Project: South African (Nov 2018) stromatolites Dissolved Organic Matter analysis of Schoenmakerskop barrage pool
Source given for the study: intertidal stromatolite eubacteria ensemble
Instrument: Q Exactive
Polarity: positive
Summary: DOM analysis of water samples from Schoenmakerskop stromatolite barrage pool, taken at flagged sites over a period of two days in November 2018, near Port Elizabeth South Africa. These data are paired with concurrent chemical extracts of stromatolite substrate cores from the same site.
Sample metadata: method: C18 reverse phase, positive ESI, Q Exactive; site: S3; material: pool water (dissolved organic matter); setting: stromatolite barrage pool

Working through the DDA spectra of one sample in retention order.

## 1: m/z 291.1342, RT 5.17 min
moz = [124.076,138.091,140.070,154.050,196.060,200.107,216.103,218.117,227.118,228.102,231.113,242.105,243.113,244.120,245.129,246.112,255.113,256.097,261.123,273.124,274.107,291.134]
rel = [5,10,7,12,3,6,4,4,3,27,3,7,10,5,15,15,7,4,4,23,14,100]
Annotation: Likely formula C15H18N2O4 ([M+H]+, ion C15H19N2O4+). Estimated probability 0.81.
Peaks: 124.076 C7H10NO+; 138.091 C8H12NO+; 140.070 C7H10NO2+; 154.050 C7H8NO3+; 196.060 C9H10NO4+; 200.107 C13H14NO+; 216.103 C13H14NO2+; 218.117 C13H16NO2+; 227.118 C14H15N2O+; 228.102 C14H14NO2+; 231.113 C13H15N2O2+; 242.105 C14H14N2O2+•; 243.113 C14H15N2O2+; 244.120 C14H16N2O2+•; 245.129 C14H17N2O2+; 246.112 C14H16NO3+; 255.113 C15H15N2O2+; 256.097 C15H14NO3+; 261.123 C14H17N2O3+; 273.124 C15H17N2O3+; 274.107 C15H16NO4+; 291.134 precursor

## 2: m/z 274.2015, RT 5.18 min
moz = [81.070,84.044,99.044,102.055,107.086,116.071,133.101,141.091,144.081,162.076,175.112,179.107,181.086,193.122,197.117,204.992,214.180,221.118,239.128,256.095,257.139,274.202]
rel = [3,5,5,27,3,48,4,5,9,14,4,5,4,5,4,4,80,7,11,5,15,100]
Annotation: Likely formula C14H27NO4 ([M+H]+, ion C14H28NO4+). Likely class: Carboxylic acids and derivatives. Estimated probability 0.92.
Ranked candidates for C14H27NO4 [M+H]+: 0.36 3-[2-carboxyethyl(octyl)amino]propanoic acid, CCCCCCCCN(CCC(=O)O)CCC(=O)O; 0.18 3-[2-carboxyethyl(2-ethylhexyl)amino]propanoic acid, CCCCC(CC)CN(CCC(=O)O)CCC(=O)O; 0.46 other
Peaks: 84.044 C4H6NO+; 99.044 C5H7O2+; 102.055 C4H8NO2+; 107.086 C8H11+; 116.071 C5H10NO2+; 141.091 C8H13O2+; 144.081 C10H10N+; 162.076 C6H12NO4+; 175.112 C12H15O+; 179.107 C11H15O2+; 193.122 C12H17O2+; 197.117 C11H17O3+; 214.180 C12H24NO2+; 274.202 precursor

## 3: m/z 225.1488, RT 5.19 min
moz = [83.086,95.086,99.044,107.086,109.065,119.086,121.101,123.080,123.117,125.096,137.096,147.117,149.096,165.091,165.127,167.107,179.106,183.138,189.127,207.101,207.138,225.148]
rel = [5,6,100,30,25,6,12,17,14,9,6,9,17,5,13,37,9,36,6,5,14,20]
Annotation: Composition C13H21O3+; not identified further. Estimated probability 1.00.
Peaks: 83.086 C6H11+; 95.086 C7H11+; 99.044 C5H7O2+; 107.086 C8H11+; 109.065 C7H9O+; 119.086 C9H11+; 123.080 C8H11O+; 123.117 C9H15+; 125.096 C8H13O+; 137.096 C9H13O+; 147.117 C11H15+; 149.096 C10H13O+; 165.091 C10H13O2+; 165.127 C11H17O+; 167.107 C10H15O2+; 179.106 C11H15O2+; 183.138 C11H19O2+; 189.127 C13H17O+; 207.138 C13H19O2+; 225.148 precursor

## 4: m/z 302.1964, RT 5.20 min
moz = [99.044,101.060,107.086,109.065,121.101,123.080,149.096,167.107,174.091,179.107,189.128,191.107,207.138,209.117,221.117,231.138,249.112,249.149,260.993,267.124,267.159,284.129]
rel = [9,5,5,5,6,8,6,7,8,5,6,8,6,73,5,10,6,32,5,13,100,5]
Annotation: Likely formula C15H24O5 ([M+NH4]+, ion C15H28NO5+). Estimated probability 0.96.
Peaks: 99.044 C5H7O2+; 101.060 C5H9O2+; 107.086 C8H11+; 109.065 C7H9O+; 123.080 C8H11O+; 149.096 C10H13O+; 167.107 C10H15O2+; 189.128 C13H17O+; 191.107 C12H15O2+; 207.138 C13H19O2+; 209.117 C12H17O3+; 221.117 C13H17O3+; 231.138 C15H19O2+; 249.149 C15H21O3+; 267.159 C15H23O4+

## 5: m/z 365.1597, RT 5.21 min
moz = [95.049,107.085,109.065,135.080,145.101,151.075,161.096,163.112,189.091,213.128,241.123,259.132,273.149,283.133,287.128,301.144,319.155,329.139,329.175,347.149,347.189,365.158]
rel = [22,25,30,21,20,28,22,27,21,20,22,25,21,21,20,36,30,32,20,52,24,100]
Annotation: Likely formula C19H24O7 ([M+H]+, ion C19H25O7+). Estimated probability 0.84.
Ranked candidates for C19H24O7 [M+H]+: 0.07 abyssomicin 4, CC1CCC(=O)C2=C3OC4(C)C(C)CC3(OC2=O)C(C(O)CC1=O)C4O; 0.06 Neoabyssomicin A2, CC1CCC(=O)C2C(=O)OC34CC(C)C(C)(OC3=O)C(O)C4C2CC1=O; 0.03 CC1CC2OC(=O)C3(C)C2C(CC2(C)OC1=CC2=O)OC3(O)C1(C)CO1; 0.84 other
Peaks: 95.049 C6H7O+; 107.085 C8H11+; 109.065 C7H9O+; 135.080 C9H11O+; 145.101 C11H13+; 151.075 C9H11O2+; 161.096 C11H13O+; 163.112 C11H15O+; 189.091 C12H13O2+; 213.128 C15H17O+; 241.123 C16H17O2+; 259.132 C16H19O3+; 273.149 C17H21O3+; 283.133 C18H19O3+; 287.128 C17H19O4+; 301.144 C18H21O4+; 319.155 C18H23O5+; 329.139 C19H21O5+; 347.149 C19H23O6+; 365.158 precursor

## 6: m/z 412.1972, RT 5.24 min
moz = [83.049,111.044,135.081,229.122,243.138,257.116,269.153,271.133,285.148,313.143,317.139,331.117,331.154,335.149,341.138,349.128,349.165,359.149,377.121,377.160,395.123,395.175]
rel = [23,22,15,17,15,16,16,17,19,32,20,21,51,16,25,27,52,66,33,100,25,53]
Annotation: Likely formula C20H26O8 ([M+NH4]+, ion C20H30NO8+). Estimated probability 0.95.
Peaks: 83.049 C5H7O+; 111.044 C6H7O2+; 135.081 C9H11O+; 229.122 C15H17O2+; 243.138 C16H19O2+; 269.153 C18H21O2+; 271.133 C17H19O3+; 285.148 C18H21O3+; 313.143 C19H21O4+; 317.139 C18H21O5+; 331.117 C18H19O6+; 331.154 C19H23O5+; 335.149 C18H23O6+; 341.138 C20H21O5+; 349.128 C18H21O7+; 349.165 C19H25O6+; 359.149 C20H23O6+; 377.160 C20H25O7+

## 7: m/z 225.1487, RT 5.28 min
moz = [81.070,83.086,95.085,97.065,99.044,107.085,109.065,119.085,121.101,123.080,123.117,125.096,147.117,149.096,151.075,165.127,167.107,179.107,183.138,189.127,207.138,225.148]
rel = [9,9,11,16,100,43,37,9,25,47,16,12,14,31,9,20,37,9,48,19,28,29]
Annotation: Likely formula C13H20O3 ([M+H]+, ion C13H21O3+). Estimated probability 0.82.
Peaks: 81.070 C6H9+; 83.086 C6H11+; 95.085 C7H11+; 97.065 C6H9O+; 99.044 C5H7O2+; 107.085 C8H11+; 109.065 C7H9O+; 119.085 C9H11+; 123.080 C8H11O+; 123.117 C9H15+; 125.096 C8H13O+; 147.117 C11H15+; 149.096 C10H13O+; 151.075 C9H11O2+; 165.127 C11H17O+; 167.107 C10H15O2+; 179.107 C11H15O2+; 183.138 C11H19O2+; 189.127 C13H17O+; 207.138 C13H19O2+; 225.148 precursor

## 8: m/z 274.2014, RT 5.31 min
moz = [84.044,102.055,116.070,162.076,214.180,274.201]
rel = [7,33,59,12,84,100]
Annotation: Composition C14H28NO4+; not identified further. Likely class: Carboxylic acids and derivatives. Estimated probability 1.00.
Peaks: 84.044 C4H6NO+; 102.055 C4H8NO2+; 116.070 C5H10NO2+; 162.076 C6H12NO4+; 214.180 C12H24NO2+; 274.201 precursor

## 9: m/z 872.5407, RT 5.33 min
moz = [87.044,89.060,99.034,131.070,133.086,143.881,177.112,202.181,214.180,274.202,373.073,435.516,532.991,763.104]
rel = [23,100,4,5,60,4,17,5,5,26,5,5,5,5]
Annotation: Composition C38H82NO20+; not identified further. Likely class: Organooxygen compounds. Estimated probability 0.92.
Peaks: 87.044 C4H7O2+; 89.060 C4H9O2+; 131.070 C6H11O3+; 177.112 C8H17O4+; 202.181 C11H24NO2+; 214.180 C12H24NO2+; 274.202 C14H28NO4+

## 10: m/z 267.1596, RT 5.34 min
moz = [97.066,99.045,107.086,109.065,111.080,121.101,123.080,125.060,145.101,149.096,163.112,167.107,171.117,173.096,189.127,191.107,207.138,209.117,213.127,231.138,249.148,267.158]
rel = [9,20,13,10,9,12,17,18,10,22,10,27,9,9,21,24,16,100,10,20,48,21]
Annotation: Composition C15H23O4+; not identified further. Estimated probability 1.00.
Peaks: 107.086 C8H11+; 109.065 C7H9O+; 111.080 C7H11O+; 123.080 C8H11O+; 125.060 C7H9O2+; 145.101 C11H13+; 149.096 C10H13O+; 163.112 C11H15O+; 167.107 C10H15O2+; 171.117 C13H15+; 173.096 C12H13O+; 189.127 C13H17O+; 191.107 C12H15O2+; 207.138 C13H19O2+; 209.117 C12H17O3+; 213.127 C15H17O+; 231.138 C15H19O2+; 249.148 C15H21O3+; 267.158 precursor

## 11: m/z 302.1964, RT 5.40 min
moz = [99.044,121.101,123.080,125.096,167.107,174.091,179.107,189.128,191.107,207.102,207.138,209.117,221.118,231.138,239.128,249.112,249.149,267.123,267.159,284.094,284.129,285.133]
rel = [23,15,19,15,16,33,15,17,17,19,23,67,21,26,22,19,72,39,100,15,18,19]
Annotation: Likely formula C15H24O5 ([M+NH4]+, ion C15H28NO5+). Estimated probability 0.94.
Peaks: 99.044 C5H7O2+; 123.080 C8H11O+; 125.096 C8H13O+; 167.107 C10H15O2+; 189.128 C13H17O+; 191.107 C12H15O2+; 207.102 C12H15O3+; 207.138 C13H19O2+; 209.117 C12H17O3+; 221.118 C13H17O3+; 231.138 C15H19O2+; 239.128 C13H19O4+; 249.149 C15H21O3+; 267.159 C15H23O4+

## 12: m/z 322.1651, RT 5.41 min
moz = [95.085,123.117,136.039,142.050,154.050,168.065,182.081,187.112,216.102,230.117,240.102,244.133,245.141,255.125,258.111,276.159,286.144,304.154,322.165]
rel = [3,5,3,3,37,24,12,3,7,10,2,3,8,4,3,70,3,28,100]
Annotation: Likely formula C17H23NO5 ([M+H]+, ion C17H24NO5+). Estimated probability 0.99.
Peaks: 95.085 C7H11+; 123.117 C9H15+; 136.039 C7H6NO2+; 142.050 C6H8NO3+; 154.050 C7H8NO3+; 168.065 C8H10NO3+; 182.081 C9H12NO3+; 187.112 C13H15O+; 216.102 C13H14NO2+; 230.117 C14H16NO2+; 245.141 C15H19NO2+•; 276.159 C16H22NO3+; 286.144 C17H20NO3+; 304.154 C17H22NO4+; 322.165 precursor

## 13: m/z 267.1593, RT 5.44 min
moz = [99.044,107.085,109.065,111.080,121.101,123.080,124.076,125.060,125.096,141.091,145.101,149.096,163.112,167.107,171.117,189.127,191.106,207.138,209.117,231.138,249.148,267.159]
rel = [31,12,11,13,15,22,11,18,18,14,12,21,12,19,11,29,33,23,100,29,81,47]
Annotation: Composition C15H23O4+; not identified further. Estimated probability 1.00.
Peaks: 99.044 C5H7O2+; 107.085 C8H11+; 109.065 C7H9O+; 111.080 C7H11O+; 123.080 C8H11O+; 125.060 C7H9O2+; 125.096 C8H13O+; 141.091 C8H13O2+; 145.101 C11H13+; 149.096 C10H13O+; 163.112 C11H15O+; 167.107 C10H15O2+; 171.117 C13H15+; 189.127 C13H17O+; 191.106 C12H15O2+; 207.138 C13H19O2+; 209.117 C12H17O3+; 231.138 C15H19O2+; 249.148 C15H21O3+; 267.159 precursor

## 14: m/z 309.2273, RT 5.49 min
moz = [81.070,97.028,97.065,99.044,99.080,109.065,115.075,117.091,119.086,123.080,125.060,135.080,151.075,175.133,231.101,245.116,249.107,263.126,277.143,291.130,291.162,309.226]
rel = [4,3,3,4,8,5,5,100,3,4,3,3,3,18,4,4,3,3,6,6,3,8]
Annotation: Likely formula C15H32O6 ([M+H]+, ion C15H33O6+). Estimated probability 0.95.
Peaks: 99.044 C5H7O2+; 99.080 C6H11O+; 109.065 C7H9O+; 115.075 C6H11O2+; 117.091 C6H13O2+; 175.133 C9H19O3+; 309.226 precursor

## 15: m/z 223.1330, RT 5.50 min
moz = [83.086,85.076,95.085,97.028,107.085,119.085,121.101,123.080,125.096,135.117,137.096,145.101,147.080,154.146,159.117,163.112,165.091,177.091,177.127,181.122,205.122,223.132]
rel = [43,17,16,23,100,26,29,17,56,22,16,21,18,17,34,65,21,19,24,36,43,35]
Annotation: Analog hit: 2-(6-hydroxy-6-methyloctyl)-2H-furan-5-one | CCC(C)(O)CCCCCC1C=CC(=O)O1 | [M+H-H2O]+ | delta +13.9793 | +O -H2. That gives C13H19O3+. The scaffold is a hypothesis.
Peaks: 83.086 C6H11+; 95.085 C7H11+; 97.028 C5H5O2+; 107.085 C8H11+; 119.085 C9H11+; 123.080 C8H11O+; 125.096 C8H13O+; 135.117 C10H15+; 137.096 C9H13O+; 145.101 C11H13+; 147.080 C10H11O+; 163.112 C11H15O+; 177.127 C12H17O+; 205.122 C13H17O2+; 223.132 precursor

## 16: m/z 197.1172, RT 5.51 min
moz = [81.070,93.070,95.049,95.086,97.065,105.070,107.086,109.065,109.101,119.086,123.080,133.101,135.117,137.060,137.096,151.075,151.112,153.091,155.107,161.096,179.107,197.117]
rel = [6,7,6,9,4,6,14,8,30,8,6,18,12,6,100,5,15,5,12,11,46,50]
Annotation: Likely formula C11H16O3 ([M+H]+, ion C11H17O3+). Estimated probability 0.76.
Ranked candidates for C11H16O3 [M+H]+: 0.29 Loliolide, CC1(C)CC(O)CC2(C)OC(=O)C=C12; 0.71 other
Peaks: 81.070 C6H9+; 93.070 C7H9+; 95.049 C6H7O+; 95.086 C7H11+; 97.065 C6H9O+; 105.070 C8H9+; 107.086 C8H11+; 109.065 C7H9O+; 109.101 C8H13+; 119.086 C9H11+; 123.080 C8H11O+; 135.117 C10H15+; 137.060 C8H9O2+; 137.096 C9H13O+; 151.075 C9H11O2+; 151.112 C10H15O+; 153.091 C9H13O2+; 155.107 C9H15O2+; 161.096 C11H13O+; 179.107 C11H15O2+; 197.117 precursor

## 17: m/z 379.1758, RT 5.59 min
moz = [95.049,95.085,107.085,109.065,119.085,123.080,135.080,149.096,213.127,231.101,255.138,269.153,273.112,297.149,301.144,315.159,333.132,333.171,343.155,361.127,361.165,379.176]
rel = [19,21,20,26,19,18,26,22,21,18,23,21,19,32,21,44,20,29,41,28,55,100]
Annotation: Likely formula C20H26O7 ([M+H]+, ion C20H27O7+). Estimated probability 0.94.
Peaks: 95.049 C6H7O+; 95.085 C7H11+; 107.085 C8H11+; 109.065 C7H9O+; 119.085 C9H11+; 123.080 C8H11O+; 135.080 C9H11O+; 149.096 C10H13O+; 213.127 C15H17O+; 231.101 C14H15O3+; 255.138 C17H19O2+; 269.153 C18H21O2+; 273.112 C16H17O4+; 297.149 C19H21O3+; 301.144 C18H21O4+; 315.159 C19H23O4+; 343.155 C20H23O5+; 361.165 C20H25O6+; 379.176 precursor

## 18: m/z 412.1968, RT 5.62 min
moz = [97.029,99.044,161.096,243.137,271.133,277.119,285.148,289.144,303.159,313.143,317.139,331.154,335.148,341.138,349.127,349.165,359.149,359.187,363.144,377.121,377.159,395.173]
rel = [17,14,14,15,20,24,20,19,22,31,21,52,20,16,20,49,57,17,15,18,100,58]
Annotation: Likely formula C20H26O8 ([M+NH4]+, ion C20H30NO8+). Estimated probability 0.94.
Peaks: 97.029 C5H5O2+; 99.044 C5H7O2+; 161.096 C11H13O+; 243.137 C16H19O2+; 271.133 C17H19O3+; 285.148 C18H21O3+; 289.144 C17H21O4+; 303.159 C18H23O4+; 313.143 C19H21O4+; 317.139 C18H21O5+; 331.154 C19H23O5+; 335.148 C18H23O6+; 341.138 C20H21O5+; 349.127 C18H21O7+; 349.165 C19H25O6+; 359.149 C20H23O6+; 363.144 C19H23O7+; 377.159 C20H25O7+

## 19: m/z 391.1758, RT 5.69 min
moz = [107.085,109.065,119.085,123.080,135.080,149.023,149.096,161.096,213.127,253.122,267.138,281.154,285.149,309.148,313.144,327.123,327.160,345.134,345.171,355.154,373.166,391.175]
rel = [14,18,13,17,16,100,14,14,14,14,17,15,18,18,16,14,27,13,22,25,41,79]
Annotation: Likely formula C21H26O7 ([M+H]+, ion C21H27O7+). Likely class: Prenol lipids. Estimated probability 0.92.
Peaks: 107.085 C8H11+; 109.065 C7H9O+; 119.085 C9H11+; 123.080 C8H11O+; 135.080 C9H11O+; 149.023 C8H5O3+; 149.096 C10H13O+; 161.096 C11H13O+; 213.127 C15H17O+; 253.122 C17H17O2+; 267.138 C18H19O2+; 281.154 C19H21O2+; 285.149 C18H21O3+; 309.148 C20H21O3+; 313.144 C19H21O4+; 327.123 C19H19O5+; 327.160 C20H23O4+; 345.134 C19H21O6+; 355.154 C21H23O5+; 391.175 precursor

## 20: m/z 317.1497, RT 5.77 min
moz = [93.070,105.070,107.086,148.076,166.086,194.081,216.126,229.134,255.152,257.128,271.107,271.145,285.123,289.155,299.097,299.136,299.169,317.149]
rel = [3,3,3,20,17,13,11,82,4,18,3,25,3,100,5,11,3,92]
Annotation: Likely formula C17H20N2O4 ([M+H]+, ion C17H21N2O4+). Estimated probability 0.82.
Peaks: 148.076 C9H10NO+; 166.086 C9H12NO2+; 194.081 C10H12NO3+; 216.126 C13H16N2O+•; 229.134 C14H17N2O+; 257.128 C15H17N2O2+; 271.145 C16H19N2O2+; 289.155 C16H21N2O3+; 317.149 precursor

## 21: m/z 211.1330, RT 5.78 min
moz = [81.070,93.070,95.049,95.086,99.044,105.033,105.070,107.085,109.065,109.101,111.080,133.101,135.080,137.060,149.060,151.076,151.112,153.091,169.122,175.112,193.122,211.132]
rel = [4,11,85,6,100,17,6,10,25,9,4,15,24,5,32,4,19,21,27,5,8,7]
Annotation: Composition C12H19O3+; not identified further. Estimated probability 1.00.
Peaks: 81.070 C6H9+; 93.070 C7H9+; 95.049 C6H7O+; 95.086 C7H11+; 99.044 C5H7O2+; 105.033 C7H5O+; 105.070 C8H9+; 107.085 C8H11+; 109.065 C7H9O+; 109.101 C8H13+; 111.080 C7H11O+; 135.080 C9H11O+; 137.060 C8H9O2+; 149.060 C9H9O2+; 151.076 C9H11O2+; 151.112 C10H15O+; 153.091 C9H13O2+; 169.122 C10H17O2+; 175.112 C12H15O+; 193.122 C12H17O2+; 211.132 precursor

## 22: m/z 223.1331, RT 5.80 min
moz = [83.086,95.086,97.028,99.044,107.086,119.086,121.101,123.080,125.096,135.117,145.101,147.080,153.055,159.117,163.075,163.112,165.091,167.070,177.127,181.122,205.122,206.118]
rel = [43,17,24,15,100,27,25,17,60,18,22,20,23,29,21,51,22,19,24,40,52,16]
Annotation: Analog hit: 2-(6-hydroxy-6-methyloctyl)-2H-furan-5-one | CCC(C)(O)CCCCCC1C=CC(=O)O1 | [M+H-H2O]+ | delta +13.9793 | +O -H2. Ion formula C13H19O3+. Treat the relationship as a lead only.
Peaks: 83.086 C6H11+; 95.086 C7H11+; 97.028 C5H5O2+; 99.044 C5H7O2+; 107.086 C8H11+; 119.086 C9H11+; 123.080 C8H11O+; 125.096 C8H13O+; 135.117 C10H15+; 145.101 C11H13+; 147.080 C10H11O+; 153.055 C8H9O3+; 163.075 C10H11O2+; 163.112 C11H15O+; 167.070 C9H11O3+; 177.127 C12H17O+; 205.122 C13H17O2+

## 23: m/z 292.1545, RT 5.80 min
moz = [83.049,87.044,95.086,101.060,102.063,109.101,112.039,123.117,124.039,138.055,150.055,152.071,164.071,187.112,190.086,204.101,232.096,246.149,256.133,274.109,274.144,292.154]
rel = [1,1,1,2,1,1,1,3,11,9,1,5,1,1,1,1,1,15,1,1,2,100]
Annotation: Likely formula C16H21NO4 ([M+H]+, ion C16H22NO4+). Estimated probability 0.98.
Peaks: 83.049 C5H7O+; 87.044 C4H7O2+; 95.086 C7H11+; 101.060 C5H9O2+; 109.101 C8H13+; 112.039 C5H6NO2+; 123.117 C9H15+; 124.039 C6H6NO2+; 138.055 C7H8NO2+; 150.055 C8H8NO2+; 152.071 C8H10NO2+; 164.071 C9H10NO2+; 187.112 C13H15O+; 190.086 C11H12NO2+; 204.101 C12H14NO2+; 232.096 C13H14NO3+; 246.149 C15H20NO2+; 256.133 C16H18NO2+; 274.144 C16H20NO3+; 292.154 precursor

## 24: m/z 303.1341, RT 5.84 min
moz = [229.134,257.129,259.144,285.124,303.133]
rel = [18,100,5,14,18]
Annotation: Composition C16H19N2O4+; not identified further. Estimated probability 1.00.
Peaks: 229.134 C14H17N2O+; 257.129 C15H17N2O2+; 259.144 C15H19N2O2+; 285.124 C16H17N2O3+; 303.133 precursor

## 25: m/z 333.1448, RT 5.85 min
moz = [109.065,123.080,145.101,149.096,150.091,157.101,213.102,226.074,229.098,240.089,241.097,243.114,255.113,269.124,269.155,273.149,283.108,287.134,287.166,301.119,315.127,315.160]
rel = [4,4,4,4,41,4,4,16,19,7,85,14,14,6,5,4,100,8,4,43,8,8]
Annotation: Likely formula C17H20N2O5 ([M+H]+, ion C17H21N2O5+). Estimated probability 0.94.
Peaks: 109.065 C7H9O+; 123.080 C8H11O+; 145.101 C11H13+; 149.096 C10H13O+; 150.091 C9H12NO+; 157.101 C12H13+; 213.102 C13H13N2O+; 226.074 C13H10N2O2+•; 241.097 C14H13N2O2+; 255.113 C15H15N2O2+; 283.108 C16H15N2O3+; 301.119 C16H17N2O4+
